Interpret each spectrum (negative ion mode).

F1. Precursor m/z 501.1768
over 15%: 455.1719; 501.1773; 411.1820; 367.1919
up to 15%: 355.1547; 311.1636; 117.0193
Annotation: C25H28O8, [M+HCOO]-: Dehydroaustinol or an isomer (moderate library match). C=C1C2(C=CC(=O)OC2(C)C)CCC2(C)C13OC14C(=O)OC(C)(C(=C)C12C(=O)OC4C)C3O.
Annotated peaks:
117.0193: C4H5O4-
355.1547: C21H23O5-
367.1919: C23H27O4-
411.1820: C24H27O6- (loss of C2H2O4)
455.1719: C25H27O8- (loss of CH2O2)
501.1773: precursor

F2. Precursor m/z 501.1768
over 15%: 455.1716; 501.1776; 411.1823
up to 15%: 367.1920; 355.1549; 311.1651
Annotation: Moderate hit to Dehydroaustinol, C=C1C2(C=CC(=O)OC2(C)C)CCC2(C)C13OC14C(=O)OC(C)(C(=C)C12C(=O)OC4C)C3O; C25H28O8 as [M+HCOO]-. The formula is firmer than the structure. (Organoheterocyclic compounds > Furopyrans).
Annotated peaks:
311.1651: C20H23O3-
355.1549: C21H23O5-
367.1920: C23H27O4-
411.1823: C24H27O6- (loss of C2H2O4)
455.1716: C25H27O8- (loss of CH2O2)
501.1776: precursor

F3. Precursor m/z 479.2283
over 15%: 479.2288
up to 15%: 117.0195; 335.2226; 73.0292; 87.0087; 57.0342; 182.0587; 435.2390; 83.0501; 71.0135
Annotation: Best ion formula, uncertain: C25H35O9-. Confidence 0.88.
Annotated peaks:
57.0342: C3H5O-
71.0135: C3H3O2-
73.0292: C3H5O2-
83.0501: C5H7O-
87.0087: C3H3O3-
117.0195: C4H5O4-
182.0587: C9H10O4-•
335.2226: C20H31O4-
435.2390: C24H35O7- (loss of CO2)
479.2288: precursor

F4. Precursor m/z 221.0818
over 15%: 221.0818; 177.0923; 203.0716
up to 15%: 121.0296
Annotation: Likely formula C12H14O4 ([M-H]-, ion C12H13O4-). Confidence 0.99.
Annotated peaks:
121.0296: C7H5O2-
177.0923: C11H13O2- (loss of CO2)
203.0716: C12H11O3- (loss of H2O)
221.0818: precursor

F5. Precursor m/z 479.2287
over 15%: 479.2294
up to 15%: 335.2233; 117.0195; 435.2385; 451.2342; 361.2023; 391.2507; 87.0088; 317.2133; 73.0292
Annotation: Ion formula C25H35O9-; adduct and structure open. Confidence 0.98.
Annotated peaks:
73.0292: C3H5O2-
87.0088: C3H3O3-
117.0195: C4H5O4-
335.2233: C20H31O4-
361.2023: C21H29O5-
435.2385: C24H35O7- (loss of CO2)
451.2342: C24H35O8- (loss of CO)
479.2294: precursor

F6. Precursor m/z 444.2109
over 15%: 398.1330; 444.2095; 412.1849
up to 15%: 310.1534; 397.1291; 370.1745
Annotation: Unassigned.

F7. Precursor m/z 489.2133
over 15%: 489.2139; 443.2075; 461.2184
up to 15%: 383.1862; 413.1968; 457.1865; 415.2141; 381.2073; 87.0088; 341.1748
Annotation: Ion formula C26H33O9-; adduct and structure open. Confidence 0.93.
Annotated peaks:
87.0088: C3H3O3-
381.2073: C24H29O4-
383.1862: C23H27O5-
413.1968: C24H29O6- (loss of C2H4O3)
443.2075: C25H31O7- (loss of CH2O2)
457.1865: C25H29O8- (loss of CH4O)
461.2184: C25H33O8- (loss of CO)
489.2139: precursor

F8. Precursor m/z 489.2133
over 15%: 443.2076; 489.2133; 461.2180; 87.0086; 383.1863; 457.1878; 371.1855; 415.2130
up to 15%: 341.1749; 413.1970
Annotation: Ion formula C26H33O9-; adduct and structure open. Confidence 0.93.
Annotated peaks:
87.0086: C3H3O3-
341.1749: C21H25O4-
371.1855: C22H27O5-
383.1863: C23H27O5-
413.1970: C24H29O6- (loss of C2H4O3)
415.2130: C24H31O6- (loss of C2H2O3)
443.2076: C25H31O7- (loss of CH2O2)
457.1878: C25H29O8- (loss of CH4O)
461.2180: C25H33O8- (loss of CO)
489.2133: precursor

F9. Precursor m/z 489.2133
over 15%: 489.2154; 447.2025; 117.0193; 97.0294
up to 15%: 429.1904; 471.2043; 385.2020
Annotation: Ion formula C26H33O9-; adduct and structure open. Confidence 0.99.
Annotated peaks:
97.0294: C5H5O2-
117.0193: C4H5O4-
385.2020: C23H29O5-
447.2025: C24H31O8- (loss of C2H2O)
489.2154: precursor

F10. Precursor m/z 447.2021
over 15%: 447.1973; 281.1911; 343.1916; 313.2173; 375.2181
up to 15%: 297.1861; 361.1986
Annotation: No annotation.

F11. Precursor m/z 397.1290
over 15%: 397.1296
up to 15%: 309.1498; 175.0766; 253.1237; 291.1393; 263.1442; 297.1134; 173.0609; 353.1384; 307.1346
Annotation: Ion formula C22H21O7-; adduct and structure open. Confidence 0.98.
Annotated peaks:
173.0609: C11H9O2-
175.0766: C11H11O2-
253.1237: C17H17O2-
263.1442: C19H19O-
291.1393: C20H19O2-
297.1134: C18H17O4-
307.1346: C20H19O3- (loss of C2H2O4)
309.1498: C20H21O3- (loss of C2O4)
397.1296: precursor

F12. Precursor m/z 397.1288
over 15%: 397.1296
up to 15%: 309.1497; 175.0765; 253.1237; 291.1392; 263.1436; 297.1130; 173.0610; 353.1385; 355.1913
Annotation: Likely formula C22H22O7 ([M-H]-, ion C22H21O7-). Confidence 0.97.
Annotated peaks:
173.0610: C11H9O2-
175.0765: C11H11O2-
253.1237: C17H17O2-
263.1436: C19H19O-
291.1392: C20H19O2-
297.1130: C18H17O4-
309.1497: C20H21O3- (loss of C2O4)
353.1385: C21H21O5- (loss of CO2)
397.1296: precursor
Ranked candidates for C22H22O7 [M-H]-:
CC1C2C(=O)OC3OCC4=C(C32)C2C(C=C3C(=CC(=O)OC3(C)C)C3(CO3)C12)O4, p=23%
O=C1OC(=O)C2C1C1CC2C2(CCCC3(CC4CC3C3C(=O)OC(=O)C43)C2=O)C1, p=12%
O=C1OC(=O)C2C1C1CC2C2(CCC3(CC4CC3C3C(=O)OC(=O)C43)C(=O)C2)C1, p=8%
CC1C2CC3(CCC4(CC5CC4C4C(=O)OC(=O)C54)C3=O)C1C1C(=O)OC(=O)C21, p=5%
CC1OC(=O)c2coc3c2C1(C)C1=C(C3=O)C2CCC(=O)C2(C)CC1CC(=O)O, p=4%
other, p=48%
